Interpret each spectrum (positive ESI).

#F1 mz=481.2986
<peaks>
383.3317/1.00 C27H43O+
463.2878/0.85 C27H43O4S+
365.3207/0.76
215.1798/0.42 C16H23+
213.1641/0.35 C16H21+
95.0855/0.35 C7H11+
255.2111/0.34 C19H27+
109.1012/0.34 C8H13+
401.3419/0.33 C27H45O2+
81.0699/0.33 C6H9+
145.1013/0.29 C11H13+
227.1799/0.29 C17H23+
159.1170/0.28 C12H15+
147.1169/0.28 C11H15+
241.1955/0.26 C18H25+
201.1640/0.24 C15H21+
107.0855/0.24 C8H11+
199.1483/0.21 C15H19+
135.1169/0.21 C10H15+
121.1012/0.21 C9H13+
161.1326/0.21 C12H17+
133.1013/0.21 C10H13+
119.0856/0.19 C9H11+
203.1797/0.19 C15H23+
105.0699/0.18 C8H9+
173.1328/0.18 C13H17+
149.1326/0.15 C11H17+
93.0699/0.15 C7H9+
</peaks>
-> Composition C27H45O5S+; not identified further. Class: Steroids and steroid derivatives. RT 9.1 min.

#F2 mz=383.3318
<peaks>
95.0854/1.00 C7H11+
81.0697/0.65 C6H9+
145.1013/0.58 C11H13+
109.1011/0.51 C8H13+
113.0962/0.51 C7H13O+
107.0855/0.50 C8H11+
187.1485/0.47 C14H19+
147.1169/0.47 C11H15+
159.1170/0.45 C12H15+
93.0698/0.43 C7H9+
135.1169/0.43 C10H15+
365.2848/0.39
121.1012/0.38 C9H13+
119.0855/0.37 C9H11+
133.1011/0.35 C10H13+
161.1327/0.34 C12H17+
197.1328/0.31 C15H17+
213.1643/0.30 C16H21+
105.0698/0.30 C8H9+
143.0856/0.29 C11H11+
239.1804/0.28 C18H23+
175.1487/0.27 C13H19+
157.1014/0.27 C12H13+
69.0698/0.25 C5H9+
171.1173/0.25 C13H15+
253.1958/0.24 C19H25+
149.1328/0.24 C11H17+
67.0541/0.21 C5H7+
</peaks>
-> Composition C27H43O+; not identified further. RT 9.1 min.

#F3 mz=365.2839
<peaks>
143.0856/1.00 C11H11+
145.1013/0.85 C11H13+
283.2070/0.60 C20H27O+
225.1646/0.58 C17H21+
169.1015/0.56 C13H13+
95.0854/0.46 C7H11+
183.1172/0.43 C14H15+
157.1013/0.32 C12H13+
166.1230/0.29
113.0960/0.27 C7H13O+
171.1173/0.27 C13H15+
81.0697/0.27 C6H9+
365.2845/0.25 C26H37O+ precursor
109.1012/0.22 C8H13+
159.1171/0.22 C12H15+
195.1174/0.21 C15H15+
93.0698/0.21 C7H9+
135.1169/0.20 C10H15+
197.1329/0.19 C15H17+
239.1805/0.18 C18H23+
107.0854/0.18 C8H11+
121.1011/0.18 C9H13+
265.1960/0.18 C20H25+
209.1332/0.17 C16H17+
83.0855/0.16 C6H11+
69.0698/0.16 C5H9+
251.1804/0.14 C19H23+
309.2232/0.13
</peaks>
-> Composition C26H37O+; not identified further. RT 9.2 min.

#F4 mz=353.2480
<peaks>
281.2278/1.00 C21H29+
81.0698/0.87 C6H9+
157.1014/0.63 C12H13+
95.0855/0.63 C7H11+
107.0855/0.59 C8H11+
145.1013/0.57 C11H13+
105.0699/0.55 C8H9+
119.0856/0.55 C9H11+
225.1648/0.54 C17H21+
173.1331/0.49 C13H17+
159.1172/0.48 C12H15+
171.1173/0.46 C13H15+
199.1487/0.46 C15H19+
93.0699/0.45 C7H9+
133.1013/0.45 C10H13+
227.1804/0.43 C17H23+
147.1169/0.42 C11H15+
131.0857/0.42 C10H11+
109.1012/0.41 C8H13+
121.1013/0.41 C9H13+
211.1492/0.39 C16H19+
67.0542/0.38 C5H7+
185.1330/0.38 C14H17+
353.2462/0.38 C24H33O2+ precursor
143.0855/0.34 C11H11+
213.1639/0.33 C16H21+
135.1169/0.33 C10H15+
183.1175/0.32 C14H15+
</peaks>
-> Composition C24H33O2+; not identified further. RT 9.2 min.

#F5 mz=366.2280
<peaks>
95.0856/1.00 C7H11+
109.1013/0.97 C8H13+
148.0608/0.87 C5H10NO4+
130.0502/0.77 C5H8NO3+
191.1802/0.59 C14H23+
81.0699/0.59 C6H9+
135.1171/0.54 C10H15+
84.0444/0.40 C4H6NO+
67.0543/0.28 C5H7+
121.1014/0.28 C9H13+
123.1170/0.22 C9H15+
102.0550/0.20 C4H8NO2+
93.0699/0.18 C7H9+
107.0858/0.17 C8H11+
69.0698/0.15 C5H9+
159.1176/0.12 C12H15+
201.1638/0.12 C15H21+
165.0550/0.12
105.0701/0.12 C8H9+
145.1021/0.10 C11H13+
149.1331/0.10 C11H17+
173.1331/0.10 C13H17+
72.0809/0.10
294.2446/0.10
79.0544/0.10 C6H7+
91.0544/0.09 C7H7+
83.0855/0.09 C6H11+
207.1032/0.09
</peaks>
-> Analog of FA 16:3 amide of glutamic acid; mass difference -14.0157, -CH2. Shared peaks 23, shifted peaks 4. So [M+H]+ of C20H31NO5. Treat the relationship as a lead only. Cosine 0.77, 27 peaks. RT 9.2 min.

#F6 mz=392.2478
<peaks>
166.0534/1.00 C5H12NO3S+
310.2382/0.52 C18H32NO3+
74.0236/0.44 C2H4NO2+
328.2484/0.32 C18H34NO4+
75.0263/0.31 C3H7S+
144.0657/0.24 C6H10NO3+
149.0267/0.23 C5H9O3S+
98.0601/0.22 C5H8NO+
102.0550/0.10 C4H8NO2+
100.0393/0.09 C4H6NO2+
264.2325/0.07 C17H30NO+
131.0163/0.03
95.0855/0.03
190.0535/0.03
69.0699/0.03
282.2439/0.03
148.0426/0.02
83.0855/0.02
234.2215/0.02
318.2067/0.02
121.1011/0.02
</peaks>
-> Ion C19H38NO5S+, likely [M+H]+ of C19H37NO5S; structure open. RT 9.2 min.
Structure candidates for C19H37NO5S [M+H]+, most likely first: CCCCCCCCCCCC(O)CC(=O)NC(CCS(C)=O)C(=O)O (in silico), p=21% | not listed, p=79%

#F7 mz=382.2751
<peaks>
382.2746/1.00 C25H36NO2+ precursor
234.2219/0.32 C16H28N+
103.0542/0.13 C8H7+
107.0491/0.10 C7H7O+
282.1494/0.07 C18H20NO2+
131.0492/0.06 C9H7O+
310.1808/0.04 C20H24NO2+
282.2244/0.03
105.0699/0.03 C8H9+
79.0542/0.03 C6H7+
81.0700/0.02 C6H9+
107.0857/0.02 C8H11+
147.1169/0.02 C11H15+
93.0699/0.02 C7H9+
91.0543/0.02 C7H7+
190.1598/0.02 C13H20N+
283.1570/0.02
159.1169/0.01 C12H15+
95.0856/0.01 C7H11+
109.1016/0.01 C8H13+
133.1014/0.01
69.0699/0.01
148.1206/0.01
161.1326/0.01
67.0543/0.01
119.0858/0.01
123.1168/0.01
146.1048/0.01
</peaks>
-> Composition C25H36NO2+; not identified further. RT 9.2 min.

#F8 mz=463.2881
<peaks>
463.2881/1.00 C27H43O4S+ precursor
365.3208/0.90 C27H41+
383.3319/0.63 C27H43O+
213.1642/0.53 C16H21+
95.0855/0.46 C7H11+
255.2112/0.46 C19H27+
145.1013/0.40 C11H13+
81.0699/0.39 C6H9+
159.1170/0.39 C12H15+
147.1169/0.37 C11H15+
241.1955/0.35 C18H25+
107.0855/0.33 C8H11+
227.1798/0.33 C17H23+
133.1013/0.30 C10H13+
109.1012/0.29 C8H13+
105.0699/0.27 C8H9+
215.1799/0.25 C16H23+
199.1484/0.25 C15H19+
161.1326/0.24 C12H17+
119.0856/0.24 C9H11+
121.1012/0.22 C9H13+
173.1328/0.22 C13H17+
201.1640/0.22 C15H21+
69.0699/0.19 C5H9+
93.0699/0.18 C7H9+
131.0856/0.17 C10H11+
135.1169/0.16 C10H15+
157.1013/0.15 C12H13+
</peaks>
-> Ion C27H43O4S+, likely [M+H-2H2O]+ of C27H46O6S; structure open. Class: Steroids and steroid derivatives. RT 9.2 min.

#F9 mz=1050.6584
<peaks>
463.2881/1.00 C27H43O4S+
481.2986/0.61 C27H45O5S+
383.3320/0.40 C27H43O+
401.3424/0.38 C27H45O2+
454.3893/0.14 C27H52NO4+
365.3204/0.13 C27H41+
534.3458/0.08
517.3199/0.07 C27H49O7S+
499.3093/0.04
255.2110/0.03
213.1638/0.02
241.1955/0.02
</peaks>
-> Ion C54H100NO14S2+, likely [2M+NH4]+ of C27H48O7S; structure open. Class: Steroids and steroid derivatives. Another ion of the same compound would help confirm this. RT 9.2 min.

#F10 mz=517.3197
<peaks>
463.2896/1.00 C27H43O4S+
365.3215/0.42
383.3327/0.42
213.1643/0.20 C16H21+
255.2115/0.17 C19H27+
241.1954/0.16 C18H25+
227.1800/0.15 C17H23+
159.1170/0.14 C12H15+
95.0854/0.13 C7H11+
145.1013/0.12 C11H13+
109.1010/0.11 C8H13+
445.2879/0.11
215.1801/0.11 C16H23+
401.3430/0.11
133.1012/0.11 C10H13+
481.3003/0.10 C27H45O5S+
147.1169/0.10 C11H15+
199.1485/0.10 C15H19+
81.0697/0.08
201.1640/0.08 C15H21+
107.0853/0.08 C8H11+
161.1328/0.07 C12H17+
105.0697/0.07 C8H9+
119.0851/0.06 C9H11+
173.1329/0.06 C13H17+
121.1011/0.05 C9H13+
355.1953/0.05 C19H31O4S+
131.0855/0.05 C10H11+
</peaks>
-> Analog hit: 5beta-Cholestane-3alpha,7alpha,12alpha,26-tetrol | CC(CO)CCCC(C)C1CCC2C3C(O)CC4CC(O)CCC4(C)C3CC(O)C12C | [M+H]+ | delta +79.9568 | +O3S. (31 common, 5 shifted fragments) That gives C27H48O7S ([M+H]+). The scaffold is a hypothesis. RT 9.2 min.

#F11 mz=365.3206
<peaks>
95.0854/1.00 C7H11+
166.1229/0.97
145.1013/0.78 C11H13+
81.0698/0.75 C6H9+
109.1012/0.73 C8H13+
143.0856/0.69 C11H11+
365.3216/0.67 C27H41+ precursor
195.1172/0.63 C15H15+
107.0854/0.61 C8H11+
69.0698/0.59 C5H9+
169.1015/0.57 C13H13+
93.0698/0.50 C7H9+
121.1011/0.48 C9H13+
225.1646/0.47 C17H21+
239.1804/0.47 C18H23+
119.0856/0.47 C9H11+
171.1171/0.47 C13H15+
253.1952/0.46 C19H25+
157.1014/0.46 C12H13+
147.1169/0.45 C11H15+
159.1172/0.45 C12H15+
113.0961/0.44
215.1799/0.44 C16H23+
105.0699/0.43 C8H9+
213.1644/0.39 C16H21+
135.1169/0.39 C10H15+
183.1171/0.39 C14H15+
197.1331/0.38 C15H17+
</peaks>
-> Composition C27H41+; not identified further. RT 9.2 min.

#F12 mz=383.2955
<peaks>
145.1014/1.00 C11H13+
159.1171/0.98 C12H15+
383.2960/0.93 C26H39O2+ precursor
95.0855/0.83 C7H11+
109.1012/0.69 C8H13+
213.1645/0.69 C16H21+
81.0698/0.68 C6H9+
107.0855/0.66 C8H11+
147.1170/0.62 C11H15+
119.0856/0.60 C9H11+
133.1013/0.57 C10H13+
105.0699/0.57 C8H9+
93.0698/0.54 C7H9+
227.1803/0.54 C17H23+
173.1329/0.48 C13H17+
161.1327/0.44 C12H17+
121.1012/0.44 C9H13+
255.2117/0.42 C19H27+
199.1487/0.40 C15H19+
83.0854/0.39 C6H11+
131.0856/0.39 C10H11+
135.1170/0.37 C10H15+
187.1486/0.37 C14H19+
201.1642/0.36 C15H21+
171.1172/0.34 C13H15+
239.1803/0.34 C18H23+
241.1957/0.32 C18H25+
69.0698/0.31 C5H9+
</peaks>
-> Composition C26H39O2+; not identified further. Class: Steroids and steroid derivatives. RT 9.2 min.

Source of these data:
Species: Burkholderia
Mass spectrometer: Orbitrap ID-X
This injection: medium: 2S4G; method: Orbitrap ID-X LC-MS/MS; extract: butanol
Project: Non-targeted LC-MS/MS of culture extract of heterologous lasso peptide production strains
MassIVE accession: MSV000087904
